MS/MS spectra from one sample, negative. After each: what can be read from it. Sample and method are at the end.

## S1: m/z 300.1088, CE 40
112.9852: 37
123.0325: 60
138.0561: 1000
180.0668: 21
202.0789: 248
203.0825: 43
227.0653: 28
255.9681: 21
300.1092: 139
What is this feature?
Likely formula C13H19NO7 ([M-H]-, ion C13H18NO7-). tR 0.6 min.
Ranked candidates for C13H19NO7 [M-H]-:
  CCC1=C(C)C(=O)N(C2OC(CO)C(O)C(O)C2O)C1=O (33%)
  none of these (67%)
Assigned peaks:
  138.0561 = C7H8NO2-
  300.1092 = C13H18NO7- (precursor)

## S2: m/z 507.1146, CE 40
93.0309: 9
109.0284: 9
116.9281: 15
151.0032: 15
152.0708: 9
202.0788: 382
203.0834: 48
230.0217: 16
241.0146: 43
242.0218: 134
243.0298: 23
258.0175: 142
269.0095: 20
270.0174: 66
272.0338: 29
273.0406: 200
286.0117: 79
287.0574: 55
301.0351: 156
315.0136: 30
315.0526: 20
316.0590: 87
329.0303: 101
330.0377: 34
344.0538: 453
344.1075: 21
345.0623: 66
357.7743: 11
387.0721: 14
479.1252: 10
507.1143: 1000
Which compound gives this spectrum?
Likely formula C23H24O13 ([M-H]-, ion C23H23O13-). Class: Flavonoids. tR 0.6 min.
Ranked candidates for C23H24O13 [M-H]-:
  Syringetin-3-O-glucoside, COc1cc(-c2oc3cc(O)cc(O)c3c(=O)c2OC2OC(CO)C(O)C(O)C2O)cc(OC)c1O (10%)
  none of these (90%)
Assigned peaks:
  243.0298 = C13H7O5-
  273.0406 = C14H9O6-
  301.0351 = C15H9O7-
  316.0590 = C16H12O7-•
  329.0303 = C16H9O8-
  344.0538 = C17H12O8-•
  345.0623 = C17H13O8-
  507.1143 = C23H23O13- (precursor)

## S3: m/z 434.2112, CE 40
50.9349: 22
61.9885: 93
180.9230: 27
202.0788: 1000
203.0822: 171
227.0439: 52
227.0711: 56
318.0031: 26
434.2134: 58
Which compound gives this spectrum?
Unassigned. tR 0.6 min.

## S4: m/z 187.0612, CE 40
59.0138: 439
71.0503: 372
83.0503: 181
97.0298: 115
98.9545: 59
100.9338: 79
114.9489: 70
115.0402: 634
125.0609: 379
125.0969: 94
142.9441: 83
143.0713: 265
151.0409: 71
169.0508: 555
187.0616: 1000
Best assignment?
Likely formula C8H12O5 ([M-H]-, ion C8H11O5-). Class: Keto acids and derivatives. tR 0.6 min.
Ranked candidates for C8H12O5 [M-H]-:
  4-formylheptanedioic acid, O=CC(CCC(=O)O)CCC(=O)O (11%)
  3-acetylhexanedioic acid, CC(=O)C(CCC(=O)O)CC(=O)O (7%)
  4-oxooctanedioic acid, O=C(O)CCCC(=O)CCC(=O)O (in silico) (3%)
  none of these (79%)
Assigned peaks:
  59.0138 = C2H3O2-
  71.0503 = C4H7O-
  83.0503 = C5H7O-
  97.0298 = C5H5O2- loss of C3H6O3
  115.0402 = C5H7O3- loss of C3H4O2
  125.0609 = C7H9O2- loss of CH2O3
  143.0713 = C7H11O3- loss of CO2
  151.0409 = C8H7O3- loss of 2 H2O
  169.0508 = C8H9O4- loss of H2O
  187.0616 = C8H11O5- (precursor)

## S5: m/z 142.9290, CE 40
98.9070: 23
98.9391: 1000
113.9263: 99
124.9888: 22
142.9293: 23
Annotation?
No confident match or formula. tR 0.7 min.

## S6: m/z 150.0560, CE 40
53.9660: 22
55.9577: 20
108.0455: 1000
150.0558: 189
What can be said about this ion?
Likely formula C8H9NO2 ([M-H]-, ion C8H8NO2-). tR 0.7 min.
Ranked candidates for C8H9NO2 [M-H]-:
  2-Acetamidophenol, CC(=O)Nc1ccccc1O (10%)
  none of these (90%)
Assigned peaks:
  108.0455 = C6H6NO- loss of C2H2O
  150.0558 = C8H8NO2- (precursor)

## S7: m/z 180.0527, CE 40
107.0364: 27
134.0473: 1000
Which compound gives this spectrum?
Composition C6H6N5O2-; not identified further. Class: Imidazopyrimidines. tR 0.8 min.
Assigned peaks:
  134.0473 = C5H4N5- loss of CH2O2

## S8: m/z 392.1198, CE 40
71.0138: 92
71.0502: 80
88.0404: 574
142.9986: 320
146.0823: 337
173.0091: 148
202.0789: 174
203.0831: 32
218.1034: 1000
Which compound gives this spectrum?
Ion formula probably C15H22NO11-. tR 0.8 min.
Ranked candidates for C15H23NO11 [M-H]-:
  CC(C)(CO)C(O)C(=O)NCCC(=O)OC(O)(CO)C1OC(=O)C(O)=C1O (16%)
  none of these (84%)
Assigned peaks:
  71.0138 = C3H3O2-
  71.0502 = C4H7O-
  88.0404 = C3H6NO2-
  142.9986 = C5H3O5-
  146.0823 = C6H12NO3-
  173.0091 = C6H5O6-
  218.1034 = C9H16NO5-

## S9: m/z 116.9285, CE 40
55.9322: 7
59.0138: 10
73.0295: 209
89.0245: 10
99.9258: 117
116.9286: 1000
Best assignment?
No confident match or formula. tR 0.8 min.

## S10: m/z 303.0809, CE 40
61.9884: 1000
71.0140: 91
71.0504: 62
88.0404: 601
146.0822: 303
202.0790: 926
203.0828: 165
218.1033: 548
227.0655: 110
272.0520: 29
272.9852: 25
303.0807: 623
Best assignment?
Composition C9H16N2NaO8-; not identified further. Another ion of the same compound would help confirm this. tR 0.8 min.
Assigned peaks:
  71.0140 = C3H3O2-
  71.0504 = C4H7O-
  88.0404 = C3H6NO2-
  146.0822 = C6H12NO3-
  227.0655 = C7H12N2NaO5- loss of C2H4O3
  303.0807 = C9H16N2NaO8- (precursor)

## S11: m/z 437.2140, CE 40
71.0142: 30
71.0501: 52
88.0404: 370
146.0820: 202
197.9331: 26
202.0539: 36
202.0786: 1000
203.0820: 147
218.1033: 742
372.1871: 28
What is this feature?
Composition C18H33N2O10-; not identified further. tR 0.8 min.
Assigned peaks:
  71.0501 = C4H7O-
  88.0404 = C3H6NO2-
  146.0820 = C6H12NO3-
  218.1033 = C9H16NO5-

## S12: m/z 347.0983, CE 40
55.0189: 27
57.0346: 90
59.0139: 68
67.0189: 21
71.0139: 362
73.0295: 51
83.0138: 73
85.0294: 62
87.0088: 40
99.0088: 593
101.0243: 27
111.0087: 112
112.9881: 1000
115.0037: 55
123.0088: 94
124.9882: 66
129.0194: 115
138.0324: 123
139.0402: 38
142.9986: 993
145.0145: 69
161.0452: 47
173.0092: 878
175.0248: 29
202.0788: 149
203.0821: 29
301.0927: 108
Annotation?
Composition C14H19O10-; not identified further. Class: Organooxygen compounds. tR 0.8 min.
Assigned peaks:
  57.0346 = C3H5O-
  59.0139 = C2H3O2-
  71.0139 = C3H3O2-
  73.0295 = C3H5O2-
  83.0138 = C4H3O2-
  85.0294 = C4H5O2-
  99.0088 = C4H3O3-
  111.0087 = C5H3O3-
  112.9881 = C4HO4-
  115.0037 = C4H3O4-
  129.0194 = C5H5O4-
  138.0324 = C7H6O3-•
  142.9986 = C5H3O5-
  145.0145 = C5H5O5-
  161.0452 = C6H9O5-
  173.0092 = C6H5O6-
  301.0927 = C13H17O8- loss of CH2O2

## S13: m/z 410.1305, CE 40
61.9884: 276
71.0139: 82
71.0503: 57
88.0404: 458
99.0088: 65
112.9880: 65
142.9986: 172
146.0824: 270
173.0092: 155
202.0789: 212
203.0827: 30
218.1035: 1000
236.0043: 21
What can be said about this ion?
Precursor ion composition C15H24NO12-; no structure assigned. tR 0.9 min.
Assigned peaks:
  71.0139 = C3H3O2-
  71.0503 = C4H7O-
  88.0404 = C3H6NO2-
  99.0088 = C4H3O3-
  112.9880 = C4HO4-
  142.9986 = C5H3O5-
  146.0824 = C6H12NO3-
  173.0092 = C6H5O6-
  218.1035 = C9H16NO5-

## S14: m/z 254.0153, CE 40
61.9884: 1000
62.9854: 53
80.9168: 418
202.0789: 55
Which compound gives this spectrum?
No annotation. tR 0.9 min.

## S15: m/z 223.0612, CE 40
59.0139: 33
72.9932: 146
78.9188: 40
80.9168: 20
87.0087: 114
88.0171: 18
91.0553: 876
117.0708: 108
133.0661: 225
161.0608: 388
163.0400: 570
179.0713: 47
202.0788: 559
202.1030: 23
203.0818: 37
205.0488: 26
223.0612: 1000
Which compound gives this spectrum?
Composition C11H11O5-; not identified further. tR 0.9 min.
Assigned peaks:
  72.9932 = C2HO3-
  87.0087 = C3H3O3-
  91.0553 = C7H7-
  117.0708 = C9H9-
  133.0661 = C9H9O- loss of C2H2O4
  161.0608 = C10H9O2- loss of CH2O3
  163.0400 = C9H7O3- loss of C2H4O2
  179.0713 = C10H11O3- loss of CO2
  223.0612 = C11H11O5- (precursor)

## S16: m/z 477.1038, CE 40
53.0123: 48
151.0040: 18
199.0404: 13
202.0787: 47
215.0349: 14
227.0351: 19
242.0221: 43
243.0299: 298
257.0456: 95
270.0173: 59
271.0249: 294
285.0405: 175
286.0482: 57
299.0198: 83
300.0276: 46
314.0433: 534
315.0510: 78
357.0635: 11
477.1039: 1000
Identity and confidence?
[M-H]- of Isorhamnetin-3-O-glucoside (C22H22O12); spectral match. COc1cc(-c2oc3cc(O)cc(O)c3c(=O)c2OC2OC(CO)C(O)C(O)C2O)ccc1O No standard was run, so an isomer is possible. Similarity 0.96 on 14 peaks. tR 0.9 min.
Assigned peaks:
  199.0404 = C12H7O3-
  215.0349 = C12H7O4-
  243.0299 = C13H7O5-
  257.0456 = C14H9O5-
  285.0405 = C15H9O6-
  286.0482 = C15H10O6-•
  314.0433 = C16H10O7-•
  315.0510 = C16H11O7-
  477.1039 = C22H21O12- (precursor)

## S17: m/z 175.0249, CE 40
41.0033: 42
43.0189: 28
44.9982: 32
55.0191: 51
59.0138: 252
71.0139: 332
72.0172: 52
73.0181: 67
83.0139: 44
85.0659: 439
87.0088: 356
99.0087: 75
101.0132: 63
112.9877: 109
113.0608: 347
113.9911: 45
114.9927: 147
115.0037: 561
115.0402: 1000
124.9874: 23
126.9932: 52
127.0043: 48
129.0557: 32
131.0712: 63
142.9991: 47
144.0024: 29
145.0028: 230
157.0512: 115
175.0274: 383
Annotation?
Composition C6H7O6-; not identified further. tR 0.9 min.
Assigned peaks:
  41.0033 = C2HO-
  55.0191 = C3H3O-
  59.0138 = C2H3O2-
  71.0139 = C3H3O2-
  83.0139 = C4H3O2- loss of C2H4O4
  87.0088 = C3H3O3- loss of C3H4O3
  99.0087 = C4H3O3- loss of C2H4O3
  112.9877 = C4HO4- loss of C2H6O2
  115.0037 = C4H3O4- loss of C2H4O2
  127.0043 = C5H3O4- loss of CH4O2
  142.9991 = C5H3O5- loss of CH4O

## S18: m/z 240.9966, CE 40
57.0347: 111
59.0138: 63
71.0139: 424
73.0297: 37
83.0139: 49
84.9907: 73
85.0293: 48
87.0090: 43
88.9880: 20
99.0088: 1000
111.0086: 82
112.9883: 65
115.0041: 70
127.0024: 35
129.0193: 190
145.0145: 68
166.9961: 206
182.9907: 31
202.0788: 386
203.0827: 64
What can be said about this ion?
Composition C7H6NaO8-; not identified further. Another ion of the same compound would help confirm this. tR 0.9 min.
Assigned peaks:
  57.0347 = C3H5O-
  59.0138 = C2H3O2-
  71.0139 = C3H3O2-
  83.0139 = C4H3O2-
  84.9907 = CH2NaO3-
  85.0293 = C4H5O2-
  87.0090 = C3H3O3-
  99.0088 = C4H3O3-
  111.0086 = C5H3O3-
  112.9883 = C4HO4-
  115.0041 = C4H3O4-
  129.0193 = C5H5O4-
  145.0145 = C5H5O5- loss of C2HNaO3
  166.9961 = C5H4NaO5- loss of C2H2O3

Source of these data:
Mass spectrometer: Thermo Orbitrap Exploris 240
Study design: Gastrolobium bilobum plants were studied to find the biosynthetic pathway leading to fluoroacetate. Plants were grown with or without sodium fluoride or fed 13C-labelled precursors, and different tissues were extracted and analysed by untargeted HILIC LC-MS.
Sample metadata: run type: pooled QC; chromatography: HILIC; Acquity BEH (50 mm length × 2.1 mm i.d. 1.7 µm particle size); tissue factor: Pooled Sample; treatment factor: No Treatment; material: Plant
Data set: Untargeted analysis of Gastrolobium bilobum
